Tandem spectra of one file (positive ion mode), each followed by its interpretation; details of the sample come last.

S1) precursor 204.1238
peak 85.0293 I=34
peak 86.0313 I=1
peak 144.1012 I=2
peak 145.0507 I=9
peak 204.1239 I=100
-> The ion is C9H18NO4+. Class: Carboxylic acids and derivatives. Estimated probability 1.00. Eluted at 0.5 min.
Fragment ions: 204.1239: precursor; 145.0507: C6H9O4+ (loss of C3H9N); 85.0293: C4H5O2+

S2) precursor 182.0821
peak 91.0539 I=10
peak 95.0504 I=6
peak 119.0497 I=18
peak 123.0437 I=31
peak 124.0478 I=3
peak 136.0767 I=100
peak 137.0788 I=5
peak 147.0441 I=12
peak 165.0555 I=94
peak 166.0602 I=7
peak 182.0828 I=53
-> [M+H]+ of Tyrosine (C9H11NO3); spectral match. NC(Cc1ccc(O)cc1)C(=O)O. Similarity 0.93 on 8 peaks. Eluted at 0.5 min.
Fragment ions: 182.0828: precursor; 165.0555: C9H9O3+ (loss of NH3); 147.0441: C9H7O2+ (loss of H2O + NH3); 136.0767: C8H10NO+ (loss of CH2O2); 119.0497: C8H7O+ (loss of CH5NO2); 95.0504: C6H7O+ (loss of C3H5NO2); 91.0539: C7H7+ (loss of C2H5NO3)

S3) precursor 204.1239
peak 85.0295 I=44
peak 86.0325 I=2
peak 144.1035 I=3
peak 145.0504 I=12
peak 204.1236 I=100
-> The ion is C9H18NO4+. Estimated probability 1.00. Eluted at 0.5 min.
Fragment ions: 204.1236: precursor; 145.0504: C6H9O4+ (loss of C3H9N); 144.1035: C7H14NO2+ (loss of C2H4O2); 85.0295: C4H5O2+

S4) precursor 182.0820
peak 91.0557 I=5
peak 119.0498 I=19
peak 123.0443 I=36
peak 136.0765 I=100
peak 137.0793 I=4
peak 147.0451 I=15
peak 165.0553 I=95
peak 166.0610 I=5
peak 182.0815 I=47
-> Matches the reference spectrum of Tyrosine. Formula C9H11NO3, ion [M+H]+, structure NC(Cc1ccc(O)cc1)C(=O)O. Class: Carboxylic acids and derivatives. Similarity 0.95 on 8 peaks. Eluted at 0.5 min.
Fragment ions: 182.0815: precursor; 165.0553: C9H9O3+ (loss of NH3); 147.0451: C9H7O2+ (loss of H2O + NH3); 136.0765: C8H10NO+ (loss of CH2O2); 123.0443: C7H7O2+ (loss of C2H5NO); 119.0498: C8H7O+ (loss of CH5NO2); 91.0557: C7H7+ (loss of C2H5NO3)

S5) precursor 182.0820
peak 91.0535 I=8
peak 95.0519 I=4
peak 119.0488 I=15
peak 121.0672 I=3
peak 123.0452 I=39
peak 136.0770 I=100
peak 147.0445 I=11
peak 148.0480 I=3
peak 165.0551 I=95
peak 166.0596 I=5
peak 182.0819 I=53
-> Putatively Tyrosine (C9H11NO3, [M+H]+): NC(Cc1ccc(O)cc1)C(=O)O. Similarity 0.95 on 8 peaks. Eluted at 0.5 min.
Fragment ions: 182.0819: precursor; 165.0551: C9H9O3+ (loss of NH3); 147.0445: C9H7O2+ (loss of H2O + NH3); 136.0770: C8H10NO+ (loss of CH2O2); 123.0452: C7H7O2+ (loss of C2H5NO); 119.0488: C8H7O+ (loss of CH5NO2)

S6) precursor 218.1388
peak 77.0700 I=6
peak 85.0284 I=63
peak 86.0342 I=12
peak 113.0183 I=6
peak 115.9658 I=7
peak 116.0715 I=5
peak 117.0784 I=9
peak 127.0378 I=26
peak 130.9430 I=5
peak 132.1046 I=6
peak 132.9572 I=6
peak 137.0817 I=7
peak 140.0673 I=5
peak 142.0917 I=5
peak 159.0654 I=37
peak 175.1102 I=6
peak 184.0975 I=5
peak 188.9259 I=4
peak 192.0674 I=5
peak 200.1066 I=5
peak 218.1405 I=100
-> The ion is C10H20NO4+. Estimated probability 0.99. Eluted at 0.7 min.
Fragment ions: 218.1405: precursor; 184.0975: C9H14NO3+ (loss of CH6O); 159.0654: C7H11O4+ (loss of C3H9N); 137.0817: C5H13O4+ (loss of C5H7N); 116.0715: C5H10NO2+; 85.0284: C4H5O2+

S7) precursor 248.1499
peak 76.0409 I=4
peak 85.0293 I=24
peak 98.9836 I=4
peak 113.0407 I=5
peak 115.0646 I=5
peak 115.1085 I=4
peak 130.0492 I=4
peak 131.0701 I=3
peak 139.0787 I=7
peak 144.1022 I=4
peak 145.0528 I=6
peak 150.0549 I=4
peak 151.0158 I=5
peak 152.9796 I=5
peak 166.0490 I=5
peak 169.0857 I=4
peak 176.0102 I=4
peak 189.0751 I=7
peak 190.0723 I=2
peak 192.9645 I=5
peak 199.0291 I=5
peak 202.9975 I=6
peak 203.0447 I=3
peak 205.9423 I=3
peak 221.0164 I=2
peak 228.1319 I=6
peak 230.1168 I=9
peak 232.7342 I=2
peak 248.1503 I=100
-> Lipid: CAR 4:0;O (C11H21NO5, [M+H]+). Only the carbons, unsaturation and extra oxygens of the chain are known. Eluted at 0.7 min.
Fragment ions: 248.1503: precursor; 190.0723: C7H12NO5+ (loss of C4H10); 150.0549: C8H8NO2+ (loss of C3H14O3); 144.1022: C7H14NO2+; 131.0701: C6H11O3+; 85.0293: C4H5O2+

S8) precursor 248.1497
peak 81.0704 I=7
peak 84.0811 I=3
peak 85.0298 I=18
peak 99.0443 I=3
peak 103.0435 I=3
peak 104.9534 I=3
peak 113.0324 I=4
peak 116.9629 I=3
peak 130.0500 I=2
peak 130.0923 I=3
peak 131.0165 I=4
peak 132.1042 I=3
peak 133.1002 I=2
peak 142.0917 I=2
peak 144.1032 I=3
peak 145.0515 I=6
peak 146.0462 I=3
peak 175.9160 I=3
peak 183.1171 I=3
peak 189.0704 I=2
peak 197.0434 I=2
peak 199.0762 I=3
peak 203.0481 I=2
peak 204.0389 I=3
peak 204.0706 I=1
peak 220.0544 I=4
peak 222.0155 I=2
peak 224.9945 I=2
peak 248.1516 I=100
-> [M+H]+ of CAR 4:0;O, C11H21NO5 (rule-based lipid annotation). Eluted at 0.8 min.
Fragment ions: 248.1516: precursor; 146.0462: C5H8NO4+; 144.1032: C7H14NO2+; 130.0500: C5H8NO3+; 99.0443: C5H7O2+; 85.0298: C4H5O2+; 84.0811: C5H10N+; 81.0704: C6H9+

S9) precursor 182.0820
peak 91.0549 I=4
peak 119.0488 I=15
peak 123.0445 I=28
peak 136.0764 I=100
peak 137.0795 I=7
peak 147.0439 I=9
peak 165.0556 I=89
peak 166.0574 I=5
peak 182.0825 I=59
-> [M+H]+, C9H11NO3, NC(Cc1ccc(O)cc1)C(=O)O, Tyrosine [level 2]. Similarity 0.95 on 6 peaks. Eluted at 1.0 min.
Fragment ions: 182.0825: precursor; 165.0556: C9H9O3+ (loss of NH3); 136.0764: C8H10NO+ (loss of CH2O2); 123.0445: C7H7O2+ (loss of C2H5NO)

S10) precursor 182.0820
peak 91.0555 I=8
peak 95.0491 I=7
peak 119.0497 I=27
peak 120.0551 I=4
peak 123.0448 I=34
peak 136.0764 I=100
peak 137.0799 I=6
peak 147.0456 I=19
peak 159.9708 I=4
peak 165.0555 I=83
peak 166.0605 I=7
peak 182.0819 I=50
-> Tyrosine, C9H11NO3, [M+H]+, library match (level 2). SMILES NC(Cc1ccc(O)cc1)C(=O)O No standard was run, so an isomer is possible. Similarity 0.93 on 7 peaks. Eluted at 1.0 min.
Fragment ions: 182.0819: precursor; 165.0555: C9H9O3+ (loss of NH3); 147.0456: C9H7O2+ (loss of H2O + NH3); 136.0764: C8H10NO+ (loss of CH2O2); 123.0448: C7H7O2+ (loss of C2H5NO); 119.0497: C8H7O+ (loss of CH5NO2); 95.0491: C6H7O+ (loss of C3H5NO2); 91.0555: C7H7+ (loss of C2H5NO3)

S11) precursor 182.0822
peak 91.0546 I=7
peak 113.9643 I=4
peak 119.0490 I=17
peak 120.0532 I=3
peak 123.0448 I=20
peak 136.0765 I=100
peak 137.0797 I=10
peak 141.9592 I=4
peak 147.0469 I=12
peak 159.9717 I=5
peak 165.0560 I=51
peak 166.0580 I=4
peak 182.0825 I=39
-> Tyrosine, C9H11NO3, [M+H]+, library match (level 2). SMILES c1cc(CC(N)C(=O)O)ccc1O Isomers are not excluded. Compound class: Carboxylic acids and derivatives. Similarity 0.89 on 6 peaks. Eluted at 1.1 min.
Fragment ions: 182.0825: precursor; 165.0560: C9H9O3+ (loss of NH3); 136.0765: C8H10NO+ (loss of CH2O2); 123.0448: C7H7O2+ (loss of C2H5NO); 119.0490: C8H7O+ (loss of CH5NO2); 91.0546: C7H7+ (loss of C2H5NO3)

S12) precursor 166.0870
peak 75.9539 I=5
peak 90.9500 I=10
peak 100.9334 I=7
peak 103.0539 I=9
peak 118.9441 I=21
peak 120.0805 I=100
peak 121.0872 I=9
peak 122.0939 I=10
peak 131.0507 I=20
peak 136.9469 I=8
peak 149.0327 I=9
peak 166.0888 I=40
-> The ion is C9H12NO2+. Estimated probability 0.96. Eluted at 1.5 min.
Fragment ions: 166.0888: precursor; 131.0507: C9H7O+ (loss of H2O + NH3); 120.0805: C8H10N+ (loss of CH2O2); 103.0539: C8H7+ (loss of CH5NO2)
Candidates, with the chance of each: Cinnamic acid, O=C(O)C=Cc1ccccc1 as [M+NH4]+, p=0.30; Phenylalanine, NC(Cc1ccccc1)C(=O)O as [M+H]+, p=0.09; something else, p=0.61

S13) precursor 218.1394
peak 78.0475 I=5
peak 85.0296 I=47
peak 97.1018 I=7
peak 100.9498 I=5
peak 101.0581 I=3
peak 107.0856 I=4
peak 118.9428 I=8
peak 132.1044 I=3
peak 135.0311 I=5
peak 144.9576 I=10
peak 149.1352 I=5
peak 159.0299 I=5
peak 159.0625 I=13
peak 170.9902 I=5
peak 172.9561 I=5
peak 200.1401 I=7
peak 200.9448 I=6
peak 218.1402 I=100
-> The ion is C10H20NO4+. Estimated probability 0.95. Eluted at 1.5 min.
Fragment ions: 218.1402: precursor; 107.0856: C8H11+; 97.1018: C7H13+; 85.0296: C4H5O2+; 78.0475: C6H6+•

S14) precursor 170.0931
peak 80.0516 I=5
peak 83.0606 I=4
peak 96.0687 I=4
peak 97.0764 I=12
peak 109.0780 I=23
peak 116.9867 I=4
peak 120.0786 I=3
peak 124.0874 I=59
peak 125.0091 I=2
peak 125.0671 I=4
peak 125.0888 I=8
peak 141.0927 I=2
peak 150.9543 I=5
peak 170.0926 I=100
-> C7H11N3O2, seen as [M+H]+. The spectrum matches 1-Methyl-L-histidine, Cn1cnc(CC(N)C(=O)O)c1 (MSI level 2). Could also be 3-methylhistidine (Cn1cncc1CC(N)C(=O)O). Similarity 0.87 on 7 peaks. Eluted at 1.7 min.
Fragment ions: 170.0926: precursor; 124.0874: C6H10N3+ (loss of CH2O2); 97.0764: C5H9N2+ (loss of C2H3NO2); 83.0606: C4H7N2+ (loss of C3H5NO2)

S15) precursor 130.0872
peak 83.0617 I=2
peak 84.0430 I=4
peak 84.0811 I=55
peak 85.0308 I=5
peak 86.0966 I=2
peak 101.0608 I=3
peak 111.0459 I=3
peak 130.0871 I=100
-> C6H12NO2+; most likely C6H11NO2 as [M+H]+. No structure assigned. Class: Carboxylic acids and derivatives. Estimated probability 0.93. Eluted at 1.9 min.
Fragment ions: 130.0871: precursor; 101.0608: C5H9O2+ (loss of CH3N); 84.0811: C5H10N+ (loss of CH2O2)
Candidates for C6H11NO2 [M+H]+, with the chance of each: Pipecolic acid, O=C(O)C1CCCCN1, p=0.19; N-Methyl-L-proline, CN1CCCC1C(=O)O, p=0.05; cycloleucine, NC1(C(=O)O)CCCC1, p=0.03; something else, p=0.73

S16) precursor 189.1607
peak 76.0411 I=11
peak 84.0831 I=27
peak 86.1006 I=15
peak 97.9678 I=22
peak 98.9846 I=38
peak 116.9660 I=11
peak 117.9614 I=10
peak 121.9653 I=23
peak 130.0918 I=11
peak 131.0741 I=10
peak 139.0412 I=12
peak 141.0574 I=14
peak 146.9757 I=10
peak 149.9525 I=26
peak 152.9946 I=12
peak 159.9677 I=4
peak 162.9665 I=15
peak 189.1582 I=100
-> No confident match or formula. Eluted at 2.0 min.

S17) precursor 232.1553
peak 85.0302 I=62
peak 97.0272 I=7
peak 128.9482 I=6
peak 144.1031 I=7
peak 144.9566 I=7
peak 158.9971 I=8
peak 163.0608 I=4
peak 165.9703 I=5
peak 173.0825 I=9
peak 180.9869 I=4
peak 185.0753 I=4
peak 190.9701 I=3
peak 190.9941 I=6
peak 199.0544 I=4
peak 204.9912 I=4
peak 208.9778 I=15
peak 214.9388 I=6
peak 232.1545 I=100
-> acylcarnitine; CAR 4:0; C11H21NO4; [M+H]+. Eluted at 2.3 min.
Fragment ions: 232.1545: precursor; 173.0825: C8H13O4+ (loss of C3H9N); 144.1031: C7H14NO2+ (loss of C4H8O2)

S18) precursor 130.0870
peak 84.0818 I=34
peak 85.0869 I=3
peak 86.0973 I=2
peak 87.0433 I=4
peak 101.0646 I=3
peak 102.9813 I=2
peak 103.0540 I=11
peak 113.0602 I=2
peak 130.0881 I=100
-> The ion is C6H12NO2+. May be an in-source fragment. Estimated probability 0.90. Eluted at 2.5 min.
Fragment ions: 130.0881: precursor; 113.0602: C6H9O2+ (loss of NH3); 86.0973: C5H12N+ (loss of CO2); 84.0818: C5H10N+ (loss of CH2O2)

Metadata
Organism or sample type: Mus musculus
Mass spectrometer: maXis 4G
Preparation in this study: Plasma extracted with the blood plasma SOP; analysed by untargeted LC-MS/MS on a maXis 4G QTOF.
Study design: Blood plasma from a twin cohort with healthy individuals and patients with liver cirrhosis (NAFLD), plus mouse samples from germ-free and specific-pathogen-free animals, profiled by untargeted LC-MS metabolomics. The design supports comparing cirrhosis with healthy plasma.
Sample metadata: group: germ-free mouse
Dataset: Nobel twin study blood plasma
MassIVE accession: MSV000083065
